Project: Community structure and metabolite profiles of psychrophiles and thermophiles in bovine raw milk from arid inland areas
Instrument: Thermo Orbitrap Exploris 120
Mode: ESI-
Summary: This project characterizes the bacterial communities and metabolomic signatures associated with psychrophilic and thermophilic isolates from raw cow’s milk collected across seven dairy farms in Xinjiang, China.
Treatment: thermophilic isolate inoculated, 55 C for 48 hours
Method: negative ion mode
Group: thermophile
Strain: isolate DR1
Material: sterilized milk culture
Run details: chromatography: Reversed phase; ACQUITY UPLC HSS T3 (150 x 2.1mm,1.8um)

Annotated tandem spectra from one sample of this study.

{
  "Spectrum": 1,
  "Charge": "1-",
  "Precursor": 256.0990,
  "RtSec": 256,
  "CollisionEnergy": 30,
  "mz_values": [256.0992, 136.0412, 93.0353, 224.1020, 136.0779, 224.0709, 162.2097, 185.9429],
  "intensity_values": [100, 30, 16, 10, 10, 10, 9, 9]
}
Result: The ion is C15H14NO3-.
Peak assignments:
  93.0353 C6H5O-
  136.0412 C7H6NO2-
  136.0779 C8H10NO-
  256.0992 C15H14NO3- precursor
Chance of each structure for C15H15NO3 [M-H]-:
  4-hydroxy-N-[2-(4-hydroxyphenyl)ethyl]benzamide, O=C(NCCc1ccc(O)cc1)c1ccc(O)cc1: 43%
  n-(2-hydroxybenzoyl) tyramine, O=C(NCCc1ccc(O)cc1)c1ccccc1O: 6%
  something else: 51%

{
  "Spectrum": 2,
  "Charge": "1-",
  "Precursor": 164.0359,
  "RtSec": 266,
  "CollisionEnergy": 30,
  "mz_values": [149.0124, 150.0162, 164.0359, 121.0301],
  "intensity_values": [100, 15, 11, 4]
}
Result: Ion C8H6NO3-, likely [M-H]- of C8H7NO3; structure open.

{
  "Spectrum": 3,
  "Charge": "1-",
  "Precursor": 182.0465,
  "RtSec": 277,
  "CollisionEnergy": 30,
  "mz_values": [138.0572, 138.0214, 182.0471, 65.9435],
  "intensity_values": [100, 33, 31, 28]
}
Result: Ion C8H8NO4-, likely [M-H]- of C8H9NO4; structure open.
Peak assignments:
  138.0572 C7H8NO2-
  182.0471 C8H8NO4- precursor
Chance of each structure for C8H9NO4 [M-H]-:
  Dihydroxyphenylglycine, NC(C(=O)O)c1cc(O)cc(O)c1: 30%
  something else: 70%

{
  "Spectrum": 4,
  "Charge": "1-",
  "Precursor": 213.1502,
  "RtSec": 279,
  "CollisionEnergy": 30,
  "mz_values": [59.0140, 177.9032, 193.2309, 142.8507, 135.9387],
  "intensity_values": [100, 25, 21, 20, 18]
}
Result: The ion is C12H21O3-.
Peak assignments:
  59.0140 C2H3O2-

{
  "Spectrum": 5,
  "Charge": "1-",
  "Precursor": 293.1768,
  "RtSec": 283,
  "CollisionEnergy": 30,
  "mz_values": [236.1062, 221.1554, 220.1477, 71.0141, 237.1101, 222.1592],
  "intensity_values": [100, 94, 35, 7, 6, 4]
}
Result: The ion is C17H25O4-. Likely class: Prenol lipids.
Peak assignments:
  71.0141 C3H3O2-
  220.1477 C14H20O2-•
  221.1554 C14H21O2-
  236.1062 C13H16O4-•

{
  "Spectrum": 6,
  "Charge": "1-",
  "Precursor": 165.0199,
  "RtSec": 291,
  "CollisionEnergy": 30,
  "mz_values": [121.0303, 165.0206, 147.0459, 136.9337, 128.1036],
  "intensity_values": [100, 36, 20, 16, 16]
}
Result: Ion C8H5O4-, likely [M-H]- of C8H6O4; structure open.
Peak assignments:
  121.0303 C7H5O2-
  165.0206 C8H5O4- precursor
Chance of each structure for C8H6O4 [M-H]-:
  Terephthalic acid, O=C(O)c1ccc(C(=O)O)cc1: 36%
  something else: 64%

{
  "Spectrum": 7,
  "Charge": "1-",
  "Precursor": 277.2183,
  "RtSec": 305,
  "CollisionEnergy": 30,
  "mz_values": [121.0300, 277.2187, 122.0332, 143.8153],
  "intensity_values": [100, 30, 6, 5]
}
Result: The ion is C18H29O2-.
Peak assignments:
  121.0300 C7H5O2-
  277.2187 C18H29O2- precursor
Chance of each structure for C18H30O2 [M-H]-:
  4-dodecylbenzene-1,3-diol, CCCCCCCCCCCCc1ccc(O)cc1O: 11%
  something else: 89%

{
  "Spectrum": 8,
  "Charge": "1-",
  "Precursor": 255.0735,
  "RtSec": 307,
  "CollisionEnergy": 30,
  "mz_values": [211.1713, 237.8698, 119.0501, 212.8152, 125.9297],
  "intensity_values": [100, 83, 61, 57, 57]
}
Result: Unknown.

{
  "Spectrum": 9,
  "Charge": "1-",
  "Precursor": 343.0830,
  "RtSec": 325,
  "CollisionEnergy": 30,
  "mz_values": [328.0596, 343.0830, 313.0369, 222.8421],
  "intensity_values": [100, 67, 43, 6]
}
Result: Ion C18H15O7-, likely [M-H]- of C18H16O7; structure open.
Peak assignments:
  313.0369 C16H9O7-
  328.0596 C17H12O7-•
  343.0830 C18H15O7- precursor
Chance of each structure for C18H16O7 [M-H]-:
  Pachypodol, COc1cc(O)c2c(=O)c(OC)c(-c3ccc(O)c(OC)c3)oc2c1: 30%
  Xanthomicrol, COc1c(OC)c(O)c2c(=O)cc(-c3ccc(O)cc3)oc2c1OC: 8%
  Cirsilineol, COc1cc(-c2cc(=O)c3c(O)c(OC)c(OC)cc3o2)ccc1O: 7%
  Eupatilin, COc1ccc(-c2cc(=O)c3c(O)c(OC)c(O)cc3o2)cc1OC: 6%
  something else: 49%

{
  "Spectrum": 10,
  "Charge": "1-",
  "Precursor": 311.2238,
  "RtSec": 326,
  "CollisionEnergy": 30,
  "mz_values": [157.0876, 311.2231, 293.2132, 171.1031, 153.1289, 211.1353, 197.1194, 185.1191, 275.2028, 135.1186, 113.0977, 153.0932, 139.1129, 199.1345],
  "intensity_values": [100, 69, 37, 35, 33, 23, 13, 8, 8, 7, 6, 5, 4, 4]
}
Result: Ion C18H31O4-, likely [M-H]- of C18H32O4; structure open. Likely class: Fatty Acyls.
Peak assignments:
  113.0977 C7H13O-
  135.1186 C10H15-
  139.1129 C9H15O-
  153.0932 C9H13O2-
  153.1289 C10H17O-
  157.0876 C8H13O3-
  171.1031 C9H15O3-
  185.1191 C10H17O3-
  197.1194 C11H17O3-
  199.1345 C11H19O3-
  211.1353 C12H19O3-
  275.2028 C18H27O2-
  293.2132 C18H29O3-
  311.2231 C18H31O4- precursor

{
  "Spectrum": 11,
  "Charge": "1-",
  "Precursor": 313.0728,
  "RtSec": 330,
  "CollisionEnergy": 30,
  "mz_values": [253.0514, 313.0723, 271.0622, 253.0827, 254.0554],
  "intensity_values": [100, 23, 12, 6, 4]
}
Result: The ion is C17H13O6-.
Peak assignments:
  253.0514 C15H9O4-
  271.0622 C15H11O5-
  313.0723 C17H13O6- precursor

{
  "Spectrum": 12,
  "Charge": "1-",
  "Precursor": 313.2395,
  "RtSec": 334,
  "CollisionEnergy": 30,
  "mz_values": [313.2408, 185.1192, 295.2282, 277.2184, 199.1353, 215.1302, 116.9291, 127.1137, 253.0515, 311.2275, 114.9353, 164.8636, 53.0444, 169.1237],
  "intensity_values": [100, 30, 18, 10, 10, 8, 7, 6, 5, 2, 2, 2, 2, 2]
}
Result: Ion C18H33O4-, likely [M-H]- of C18H34O4; structure open.
Peak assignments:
  127.1137 C8H15O-
  169.1237 C10H17O2-
  185.1192 C10H17O3-
  199.1353 C11H19O3-
  215.1302 C11H19O4-
  277.2184 C18H29O2-
  295.2282 C18H31O3-
  313.2408 C18H33O4- precursor
Chance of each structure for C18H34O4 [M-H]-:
  CCCCCCC1OC1C(O)CCCCCCCCC(=O)O (in silico): 15%
  8-[3-(1-hydroxyoctyl)oxiran-2-yl]octanoic acid, CCCCCCCC(O)C1OC1CCCCCCCC(=O)O: 3%
  something else: 82%

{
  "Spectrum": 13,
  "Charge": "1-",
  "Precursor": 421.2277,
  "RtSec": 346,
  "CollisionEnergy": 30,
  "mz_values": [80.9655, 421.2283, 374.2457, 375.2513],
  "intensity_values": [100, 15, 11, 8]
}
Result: Ion C20H37O7S-, likely [M-H]- of C20H38O7S; structure open. Likely class: Fatty Acyls.
Peak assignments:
  80.9655 HO3S-
  421.2283 C20H37O7S- precursor
Chance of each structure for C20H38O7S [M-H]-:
  Docusate, CCCCC(CC)COC(=O)CC(C(=O)OCC(CC)CCCC)S(=O)(=O)O: 30%
  1,4-dioctoxy-1,4-dioxobutane-2-sulfonic acid, CCCCCCCCOC(=O)CC(C(=O)OCCCCCCCC)S(=O)(=O)O: 11%
  CC(COC(=O)CC(C(=O)OCC(C)CC(C)(C)C)S(=O)(=O)O)CC(C)(C)C: 8%
  2,3-bis(2-ethylhexyl)-2-sulfobutanedioic acid, CCCCC(CC)CC(C(=O)O)C(CC(CC)CCCC)(C(=O)O)S(=O)(=O)O: 7%
  1,4-di(octan-4-yloxy)-1,4-dioxobutane-2-sulfonic acid, CCCCC(CCC)OC(=O)CC(C(=O)OC(CCC)CCCC)S(=O)(=O)O: 5%
  something else: 39%

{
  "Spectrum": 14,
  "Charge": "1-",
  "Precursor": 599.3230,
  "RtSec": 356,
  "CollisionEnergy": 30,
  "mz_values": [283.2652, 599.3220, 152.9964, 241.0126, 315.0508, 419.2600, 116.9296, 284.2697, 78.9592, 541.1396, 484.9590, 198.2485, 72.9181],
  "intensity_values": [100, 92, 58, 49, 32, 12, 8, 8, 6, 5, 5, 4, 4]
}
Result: lysophosphatidylinositol; LPI 18:0; C27H53O12P; [M-H]-.
Peak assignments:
  78.9592 O3P-
  152.9964 C3H6O5P-
  241.0126 C6H10O8P-
  283.2652 C18H35O2-
  419.2600 C21H40O6P-
  599.3220 C27H52O12P- precursor

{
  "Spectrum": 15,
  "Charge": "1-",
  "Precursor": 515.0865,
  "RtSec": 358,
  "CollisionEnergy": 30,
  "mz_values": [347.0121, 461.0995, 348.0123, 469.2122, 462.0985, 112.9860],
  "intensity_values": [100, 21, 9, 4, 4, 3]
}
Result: Not annotated.

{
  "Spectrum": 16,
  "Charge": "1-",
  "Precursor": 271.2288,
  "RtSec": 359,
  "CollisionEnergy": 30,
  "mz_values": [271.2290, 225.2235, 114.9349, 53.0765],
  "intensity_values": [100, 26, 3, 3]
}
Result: The ion is C16H31O3-.
Peak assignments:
  225.2235 C15H29O-
  271.2290 C16H31O3- precursor

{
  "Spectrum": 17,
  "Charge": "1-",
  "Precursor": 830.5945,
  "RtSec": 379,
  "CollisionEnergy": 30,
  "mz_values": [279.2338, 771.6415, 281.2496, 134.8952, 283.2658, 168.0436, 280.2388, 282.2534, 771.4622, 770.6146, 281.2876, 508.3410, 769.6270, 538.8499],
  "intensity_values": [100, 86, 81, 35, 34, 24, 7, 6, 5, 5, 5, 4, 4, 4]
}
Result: Ion C45H85NO10P-, likely [M+HCOO]- of C44H84NO8P; structure open.
Peak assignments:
  168.0436 C4H11NO4P-
  279.2338 C18H31O2-
  281.2496 C18H33O2-
  283.2658 C18H35O2-
  508.3410 C25H51NO7P-

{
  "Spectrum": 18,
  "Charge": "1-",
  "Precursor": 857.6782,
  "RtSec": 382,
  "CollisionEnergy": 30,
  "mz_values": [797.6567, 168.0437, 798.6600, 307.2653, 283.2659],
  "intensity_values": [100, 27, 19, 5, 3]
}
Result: sphingomyelin; SM 42:2;O2; C47H93N2O6P; [M+HCOO]-.
Peak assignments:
  168.0437 C4H11NO4P-
  307.2653 C20H35O2-
  797.6567 C46H90N2O6P-

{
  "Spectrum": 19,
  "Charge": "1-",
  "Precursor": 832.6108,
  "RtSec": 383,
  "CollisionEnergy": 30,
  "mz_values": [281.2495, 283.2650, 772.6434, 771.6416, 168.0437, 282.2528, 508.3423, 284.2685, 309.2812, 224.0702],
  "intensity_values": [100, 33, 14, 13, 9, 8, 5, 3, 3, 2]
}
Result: Lipid PC 36:1 (C44H86NO8P, [M+HCOO]-); chains and positions are not fixed.
Peak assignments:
  168.0437 C4H11NO4P-
  281.2495 C18H33O2-
  283.2650 C18H35O2-
  508.3423 C25H51NO7P-

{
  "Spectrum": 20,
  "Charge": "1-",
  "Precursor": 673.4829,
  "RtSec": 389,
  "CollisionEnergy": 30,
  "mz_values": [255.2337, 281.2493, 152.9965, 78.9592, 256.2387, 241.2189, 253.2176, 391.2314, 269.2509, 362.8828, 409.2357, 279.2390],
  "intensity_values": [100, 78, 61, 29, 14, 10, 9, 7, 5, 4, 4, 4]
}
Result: Fragments are those of a phosphatidic acid. Mass fits PA 16:0_18:1, C37H71O8P, as [M-H]-.
Peak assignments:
  78.9592 O3P-
  152.9965 C3H6O5P-
  241.2189 C15H29O2-
  253.2176 C16H29O2-
  255.2337 C16H31O2-
  281.2493 C18H33O2-

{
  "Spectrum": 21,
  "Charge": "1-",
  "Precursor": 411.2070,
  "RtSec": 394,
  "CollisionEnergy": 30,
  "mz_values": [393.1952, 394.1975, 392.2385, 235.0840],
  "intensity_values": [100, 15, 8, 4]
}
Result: No confident match or formula.

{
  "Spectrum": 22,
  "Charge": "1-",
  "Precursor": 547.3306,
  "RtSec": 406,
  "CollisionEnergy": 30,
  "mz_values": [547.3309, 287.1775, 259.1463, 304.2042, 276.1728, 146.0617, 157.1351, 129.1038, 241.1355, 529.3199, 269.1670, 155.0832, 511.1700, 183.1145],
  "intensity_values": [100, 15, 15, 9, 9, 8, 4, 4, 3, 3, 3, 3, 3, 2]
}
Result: The ion is C32H43N4O4-. Likely class: Carboxylic acids and derivatives.
Peak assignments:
  129.1038 C6H13N2O-
  146.0617 C9H8NO-
  155.0832 C7H11N2O2-
  157.1351 C8H17N2O-
  183.1145 C9H15N2O2-
  241.1355 C15H17N2O-
  259.1463 C15H19N2O2-
  269.1670 C17H21N2O-
  276.1728 C15H22N3O2-
  287.1775 C17H23N2O2-
  304.2042 C17H26N3O2-
  529.3199 C32H41N4O3-
  547.3309 C32H43N4O4- precursor

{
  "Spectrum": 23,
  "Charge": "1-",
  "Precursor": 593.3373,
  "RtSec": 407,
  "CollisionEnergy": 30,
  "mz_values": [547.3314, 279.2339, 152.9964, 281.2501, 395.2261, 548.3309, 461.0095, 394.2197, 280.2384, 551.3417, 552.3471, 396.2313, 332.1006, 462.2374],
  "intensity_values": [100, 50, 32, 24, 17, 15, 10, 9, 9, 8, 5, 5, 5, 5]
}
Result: The ion is C33H45N4O6-. Likely class: Carboxylic acids and derivatives. This ion alone may not settle the call.
Peak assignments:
  279.2339 C18H31O2-
  281.2501 C18H33O2-
  395.2261 C28H29NO-•
  547.3314 C32H43N4O4-

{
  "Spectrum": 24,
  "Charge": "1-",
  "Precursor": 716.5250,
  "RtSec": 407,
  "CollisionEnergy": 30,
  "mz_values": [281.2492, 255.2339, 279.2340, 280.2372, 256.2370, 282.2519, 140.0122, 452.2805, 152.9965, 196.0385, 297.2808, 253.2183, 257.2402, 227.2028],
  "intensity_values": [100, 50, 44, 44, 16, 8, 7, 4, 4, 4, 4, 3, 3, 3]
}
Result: phosphatidylethanolamine; PE 16:0_18:1; C39H76NO8P; [M-H]-. Double-bond positions are not determined.
Peak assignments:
  140.0122 C2H7NO4P-
  152.9965 C3H6O5P-
  255.2339 C16H31O2-
  279.2340 C18H31O2-
  281.2492 C18H33O2-
  452.2805 C21H43NO7P-

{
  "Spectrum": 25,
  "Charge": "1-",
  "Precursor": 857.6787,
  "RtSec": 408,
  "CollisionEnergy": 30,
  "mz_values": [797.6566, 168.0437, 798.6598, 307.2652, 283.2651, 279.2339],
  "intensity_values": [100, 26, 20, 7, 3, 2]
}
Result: SM 42:2;O2, C47H93N2O6P, [M+HCOO]-; sphingomyelin by its class-specific fragments.
Peak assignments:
  168.0437 C4H11NO4P-
  307.2652 C20H35O2-
  797.6566 C46H90N2O6P-

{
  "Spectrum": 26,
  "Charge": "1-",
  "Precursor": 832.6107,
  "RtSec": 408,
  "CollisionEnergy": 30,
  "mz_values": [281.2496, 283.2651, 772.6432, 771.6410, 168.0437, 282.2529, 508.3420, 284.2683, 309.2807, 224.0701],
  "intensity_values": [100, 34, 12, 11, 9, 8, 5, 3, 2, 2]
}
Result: Lipid PC 36:1 (C44H86NO8P, [M+HCOO]-); chains and positions are not fixed.
Peak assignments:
  168.0437 C4H11NO4P-
  281.2496 C18H33O2-
  283.2651 C18H35O2-
  508.3420 C25H51NO7P-

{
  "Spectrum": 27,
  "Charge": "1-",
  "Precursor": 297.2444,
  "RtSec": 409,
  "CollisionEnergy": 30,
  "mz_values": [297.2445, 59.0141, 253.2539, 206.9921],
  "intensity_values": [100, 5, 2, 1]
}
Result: The ion is C18H33O3-.
Peak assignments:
  59.0141 C2H3O2-
  253.2539 C17H33O-
  297.2445 C18H33O3- precursor

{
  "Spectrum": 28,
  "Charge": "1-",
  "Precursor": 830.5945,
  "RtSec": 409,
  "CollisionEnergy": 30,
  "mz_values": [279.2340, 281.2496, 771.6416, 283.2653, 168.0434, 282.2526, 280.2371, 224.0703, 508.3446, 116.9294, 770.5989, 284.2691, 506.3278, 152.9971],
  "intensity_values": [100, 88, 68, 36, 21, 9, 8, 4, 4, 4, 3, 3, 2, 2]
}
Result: Ion C45H85NO10P-, likely [M+HCOO]- of C44H84NO8P; structure open. Likely class: Glycerophospholipids.
Peak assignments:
  168.0434 C4H11NO4P-
  224.0703 C7H15NO5P-
  279.2340 C18H31O2-
  281.2496 C18H33O2-
  283.2653 C18H35O2-

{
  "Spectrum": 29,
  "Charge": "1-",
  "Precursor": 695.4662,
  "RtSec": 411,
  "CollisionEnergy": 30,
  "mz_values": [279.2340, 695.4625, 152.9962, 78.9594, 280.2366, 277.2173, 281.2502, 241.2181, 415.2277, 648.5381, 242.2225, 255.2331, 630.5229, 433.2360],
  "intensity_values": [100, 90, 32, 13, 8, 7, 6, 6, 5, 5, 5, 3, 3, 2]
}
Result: Lipid PA 34:1 (C37H71O8P, [M+Na-2H]-); chains and positions are not fixed. This ion alone may not settle the call.
Peak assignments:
  78.9594 O3P-
  241.2181 C15H29O2-
  277.2173 C18H29O2-
  279.2340 C18H31O2-
  281.2502 C18H33O2-
  415.2277 C21H36O6P-
  695.4625 C37H69NaO8P- precursor

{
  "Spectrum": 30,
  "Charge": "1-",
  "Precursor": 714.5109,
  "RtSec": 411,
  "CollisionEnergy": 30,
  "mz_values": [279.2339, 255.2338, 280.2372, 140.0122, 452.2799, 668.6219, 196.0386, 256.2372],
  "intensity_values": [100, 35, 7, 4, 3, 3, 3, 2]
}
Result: Lipid: PE 16:0_18:2 (C39H74NO8P, [M-H]-).
Peak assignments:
  255.2338 C16H31O2-
  279.2339 C18H31O2-

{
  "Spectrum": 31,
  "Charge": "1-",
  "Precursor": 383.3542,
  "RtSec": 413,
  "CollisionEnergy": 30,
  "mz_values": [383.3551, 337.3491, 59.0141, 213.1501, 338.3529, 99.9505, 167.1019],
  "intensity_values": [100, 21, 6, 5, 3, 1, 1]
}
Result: The ion is C24H47O3-. Likely class: Fatty Acyls.
Peak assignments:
  59.0141 C2H3O2-
  213.1501 C12H21O3-
  337.3491 C23H45O-
  383.3551 C24H47O3- precursor

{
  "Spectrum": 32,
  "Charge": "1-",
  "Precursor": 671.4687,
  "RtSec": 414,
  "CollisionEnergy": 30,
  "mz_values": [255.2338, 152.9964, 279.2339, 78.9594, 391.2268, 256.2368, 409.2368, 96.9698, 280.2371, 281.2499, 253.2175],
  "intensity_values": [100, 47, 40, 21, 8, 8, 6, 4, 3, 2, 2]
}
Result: PA 16:0_18:2, C37H69O8P, [M-H]-; phosphatidic acid by its class-specific fragments.
Peak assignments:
  78.9594 O3P-
  152.9964 C3H6O5P-
  255.2338 C16H31O2-
  279.2339 C18H31O2-
  391.2268 C19H36O6P-
  409.2368 C19H38O7P-

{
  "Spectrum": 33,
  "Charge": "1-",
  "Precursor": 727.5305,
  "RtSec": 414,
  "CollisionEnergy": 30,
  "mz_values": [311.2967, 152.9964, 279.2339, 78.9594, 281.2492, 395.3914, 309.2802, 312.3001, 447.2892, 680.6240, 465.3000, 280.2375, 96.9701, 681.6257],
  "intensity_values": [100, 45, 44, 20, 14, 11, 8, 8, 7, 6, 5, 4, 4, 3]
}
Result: Level 3: PA 18:2_20:0 | C41H77O8P | [M-H]-.
Peak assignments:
  78.9594 O3P-
  152.9964 C3H6O5P-
  279.2339 C18H31O2-
  281.2492 C18H33O2-
  309.2802 C20H37O2-
  311.2967 C20H39O2-
  395.3914 C26H51O2-
  447.2892 C23H44O6P-
  465.3000 C23H46O7P-
